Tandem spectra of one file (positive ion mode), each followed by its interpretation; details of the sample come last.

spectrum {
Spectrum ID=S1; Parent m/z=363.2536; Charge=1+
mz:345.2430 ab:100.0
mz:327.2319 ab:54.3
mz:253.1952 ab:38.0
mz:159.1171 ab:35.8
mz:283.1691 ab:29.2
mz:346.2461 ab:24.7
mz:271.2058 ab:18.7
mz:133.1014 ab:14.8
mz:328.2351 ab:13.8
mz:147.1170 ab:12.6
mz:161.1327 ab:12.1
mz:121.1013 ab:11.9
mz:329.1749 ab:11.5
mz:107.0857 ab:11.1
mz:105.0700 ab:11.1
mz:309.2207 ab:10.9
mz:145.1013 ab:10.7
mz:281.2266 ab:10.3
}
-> Fragment formulas: 345.2430 C22H33O3+, 327.2319 C22H31O2+, 253.1952 C19H25+, 159.1171 C12H15+. Likely formula C22H34O4 ([M+H]+, ion C22H35O4+). Likely class: Steroids and steroid derivatives. Retention time: 237 s.
Candidates, with the chance of each: 0.12 Dinorhyocholic acid, CC(C(=O)O)C1CCC2C3C(O)C(O)C4CC(O)CCC4(C)C3CCC12C as [M+H-H2O]+; 0.09 CC1C(=O)OC2CC3C4CCC5CC(O)C(O)CC5(C)C4CCC3(C)C21 as [M+H]+; 0.08 CC(C(=O)O)C1CCC2C3CCC4CC(O)CCC4(C)C3C(=O)CC12C as [M+H]+; 0.07 Dinoravicholic acid, CC(C(=O)O)C1C(O)CC2C3C(O)CC4CC(O)CCC4(C)C3CCC21C as [M+H-H2O]+; 0.64 not listed

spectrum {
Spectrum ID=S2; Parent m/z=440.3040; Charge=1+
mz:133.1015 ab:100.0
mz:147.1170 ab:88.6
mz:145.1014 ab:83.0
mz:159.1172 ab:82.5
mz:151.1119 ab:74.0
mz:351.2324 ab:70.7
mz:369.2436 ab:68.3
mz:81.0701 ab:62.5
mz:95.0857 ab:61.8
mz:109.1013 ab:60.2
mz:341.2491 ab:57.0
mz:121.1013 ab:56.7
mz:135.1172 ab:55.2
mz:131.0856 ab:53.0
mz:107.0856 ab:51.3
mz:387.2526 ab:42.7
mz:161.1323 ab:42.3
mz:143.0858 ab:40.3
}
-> Fragments: 147.1170 C11H15+, 145.1014 C11H13+, 133.1015 C10H13+. Likely formula C24H38O6 ([M+NH4]+, ion C24H42NO6+). Retention time: 238 s.

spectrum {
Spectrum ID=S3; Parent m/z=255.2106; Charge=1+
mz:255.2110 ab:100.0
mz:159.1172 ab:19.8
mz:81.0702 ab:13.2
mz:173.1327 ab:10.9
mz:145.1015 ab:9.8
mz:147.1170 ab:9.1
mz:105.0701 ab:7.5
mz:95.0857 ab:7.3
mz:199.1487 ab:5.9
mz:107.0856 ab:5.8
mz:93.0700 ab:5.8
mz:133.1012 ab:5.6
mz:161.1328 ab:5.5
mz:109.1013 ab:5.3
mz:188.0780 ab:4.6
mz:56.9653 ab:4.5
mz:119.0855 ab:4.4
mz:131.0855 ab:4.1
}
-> Fragment formulas: 173.1327 C13H17+, 159.1172 C12H15+, 145.1015 C11H13+, 81.0702 C6H9+. Composition C19H27+; not identified further. Likely class: Steroids and steroid derivatives. Retention time: 238 s.

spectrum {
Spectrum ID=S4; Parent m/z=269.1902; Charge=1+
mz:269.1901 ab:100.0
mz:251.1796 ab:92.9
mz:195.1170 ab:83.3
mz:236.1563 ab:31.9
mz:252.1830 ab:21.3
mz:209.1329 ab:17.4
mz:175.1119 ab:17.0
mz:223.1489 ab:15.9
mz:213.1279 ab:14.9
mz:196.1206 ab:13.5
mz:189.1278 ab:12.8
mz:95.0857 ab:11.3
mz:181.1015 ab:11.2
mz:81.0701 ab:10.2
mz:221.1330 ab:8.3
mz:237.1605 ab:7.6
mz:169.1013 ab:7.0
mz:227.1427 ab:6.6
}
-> Main product ions: 251.1796 C19H23+, 209.1329 C16H17+, 195.1170 C15H15+. Composition C19H25O+; not identified further. Retention time: 239 s.

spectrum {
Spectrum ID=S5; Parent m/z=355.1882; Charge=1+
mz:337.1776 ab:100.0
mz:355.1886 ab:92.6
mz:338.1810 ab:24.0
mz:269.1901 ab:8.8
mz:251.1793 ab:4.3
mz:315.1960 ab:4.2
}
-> Fragment formulas: 337.1776 C20H26NaO3+, 269.1901 C19H25O+. Composition C20H28NaO4+; not identified further. Likely class: Prenol lipids. Retention time: 240 s.

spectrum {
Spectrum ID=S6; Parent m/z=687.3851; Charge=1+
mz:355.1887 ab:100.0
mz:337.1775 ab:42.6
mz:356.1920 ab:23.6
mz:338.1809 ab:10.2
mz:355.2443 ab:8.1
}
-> Composition C40H56NaO8+; not identified further. Retention time: 240 s.

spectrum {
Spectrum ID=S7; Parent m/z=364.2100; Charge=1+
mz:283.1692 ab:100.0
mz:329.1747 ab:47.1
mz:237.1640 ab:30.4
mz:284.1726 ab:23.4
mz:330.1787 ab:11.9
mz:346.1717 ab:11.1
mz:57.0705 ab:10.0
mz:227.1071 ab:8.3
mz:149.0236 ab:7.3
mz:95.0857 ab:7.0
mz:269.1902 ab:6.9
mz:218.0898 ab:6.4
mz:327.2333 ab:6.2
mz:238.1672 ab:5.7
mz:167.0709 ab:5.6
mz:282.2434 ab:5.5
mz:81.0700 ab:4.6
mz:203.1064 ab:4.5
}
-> Likely formula C20H26O5 ([M+NH4]+, ion C20H30NO5+). Likely class: Prenol lipids. Retention time: 240 s.
Candidates for C20H26O5 [M+NH4]+, with the chance of each: 0.08 CC(C(=O)O)c1ccc2c(c1)C(O)CC1C(C)(C(=O)O)CCCC21C (in silico); 0.05 CC(CO)c1ccc2c(c1)C(=O)CC1C(C)(C(=O)O)CCC(O)C21C; 0.87 not listed

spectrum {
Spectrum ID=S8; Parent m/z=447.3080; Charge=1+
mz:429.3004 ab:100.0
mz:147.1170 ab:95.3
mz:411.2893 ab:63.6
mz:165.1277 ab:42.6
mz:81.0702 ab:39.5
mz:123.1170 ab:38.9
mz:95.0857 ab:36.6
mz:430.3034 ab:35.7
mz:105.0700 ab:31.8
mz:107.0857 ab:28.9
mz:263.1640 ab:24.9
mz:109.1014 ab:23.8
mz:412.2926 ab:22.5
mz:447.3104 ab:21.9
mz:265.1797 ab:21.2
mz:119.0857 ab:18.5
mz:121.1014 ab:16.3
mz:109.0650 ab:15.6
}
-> Peaks explained: 429.3004 C27H41O4+, 411.2893 C27H39O3+, 165.1277 C11H17O+, 147.1170 C11H15+, 123.1170 C9H15+, 81.0702 C6H9+. Composition C27H43O5+; not identified further. Retention time: 241 s.

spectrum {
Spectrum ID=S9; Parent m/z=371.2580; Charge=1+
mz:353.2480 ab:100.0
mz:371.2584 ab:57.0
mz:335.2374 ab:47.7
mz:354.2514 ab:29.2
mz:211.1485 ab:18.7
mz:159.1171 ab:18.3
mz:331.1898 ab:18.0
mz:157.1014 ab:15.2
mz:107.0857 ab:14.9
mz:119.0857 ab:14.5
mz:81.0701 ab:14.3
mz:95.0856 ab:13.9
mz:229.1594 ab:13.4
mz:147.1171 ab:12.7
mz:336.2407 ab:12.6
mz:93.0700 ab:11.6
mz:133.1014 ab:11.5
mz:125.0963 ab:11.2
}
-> Peaks explained: 353.2480 C24H33O2+, 335.2374 C24H31O+. Composition C24H35O3+; not identified further. Likely class: Steroids and steroid derivatives. Retention time: 241 s.

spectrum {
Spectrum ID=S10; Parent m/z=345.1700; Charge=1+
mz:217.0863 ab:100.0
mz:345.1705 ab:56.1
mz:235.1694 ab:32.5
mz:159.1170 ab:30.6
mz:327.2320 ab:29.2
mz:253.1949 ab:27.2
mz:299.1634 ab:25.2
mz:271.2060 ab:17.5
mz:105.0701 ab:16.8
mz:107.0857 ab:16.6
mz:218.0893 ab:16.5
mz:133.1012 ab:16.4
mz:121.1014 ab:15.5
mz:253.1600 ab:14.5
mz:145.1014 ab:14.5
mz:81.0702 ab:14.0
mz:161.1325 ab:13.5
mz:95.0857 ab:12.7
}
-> Main product ions: 299.1634 C19H23O3+, 217.0863 C13H13O3+, 159.1170 C12H15+, 133.1012 C10H13+, 107.0857 C8H11+, 105.0701 C8H9+. Likely formula C20H24O5 ([M+H]+, ion C20H25O5+). Retention time: 242 s.

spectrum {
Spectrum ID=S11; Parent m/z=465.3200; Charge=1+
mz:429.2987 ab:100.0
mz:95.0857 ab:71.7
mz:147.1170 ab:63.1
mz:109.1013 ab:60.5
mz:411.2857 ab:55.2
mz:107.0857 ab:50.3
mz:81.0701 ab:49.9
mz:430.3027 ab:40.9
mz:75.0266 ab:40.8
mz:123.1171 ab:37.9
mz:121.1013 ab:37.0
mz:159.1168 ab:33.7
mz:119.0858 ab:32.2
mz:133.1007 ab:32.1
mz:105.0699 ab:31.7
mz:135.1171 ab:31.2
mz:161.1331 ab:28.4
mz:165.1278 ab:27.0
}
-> Peaks explained: 429.2987 C27H41O4+, 147.1170 C11H15+, 95.0857 C7H11+. Tentative composition C27H45O6+. Retention time: 242 s.

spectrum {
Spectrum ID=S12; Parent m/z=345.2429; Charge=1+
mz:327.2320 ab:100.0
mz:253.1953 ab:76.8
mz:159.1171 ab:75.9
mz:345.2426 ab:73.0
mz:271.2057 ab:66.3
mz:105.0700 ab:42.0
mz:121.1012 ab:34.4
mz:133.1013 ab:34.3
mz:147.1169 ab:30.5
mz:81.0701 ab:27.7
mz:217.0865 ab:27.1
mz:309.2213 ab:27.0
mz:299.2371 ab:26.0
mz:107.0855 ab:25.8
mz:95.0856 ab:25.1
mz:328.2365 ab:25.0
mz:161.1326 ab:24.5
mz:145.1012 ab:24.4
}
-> Fragment formulas: 327.2320 C22H31O2+, 271.2057 C19H27O+, 253.1953 C19H25+, 159.1171 C12H15+. Composition C22H33O3+; not identified further. Retention time: 242 s.

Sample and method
Source: Rattus norvegicus
Mass spectrometer: Q Exactive
Study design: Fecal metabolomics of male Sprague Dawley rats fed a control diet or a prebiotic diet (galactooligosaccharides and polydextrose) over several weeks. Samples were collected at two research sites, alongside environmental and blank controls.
Material: feces
Study: ONR RatStudy
Tags: Sleep Deprivation
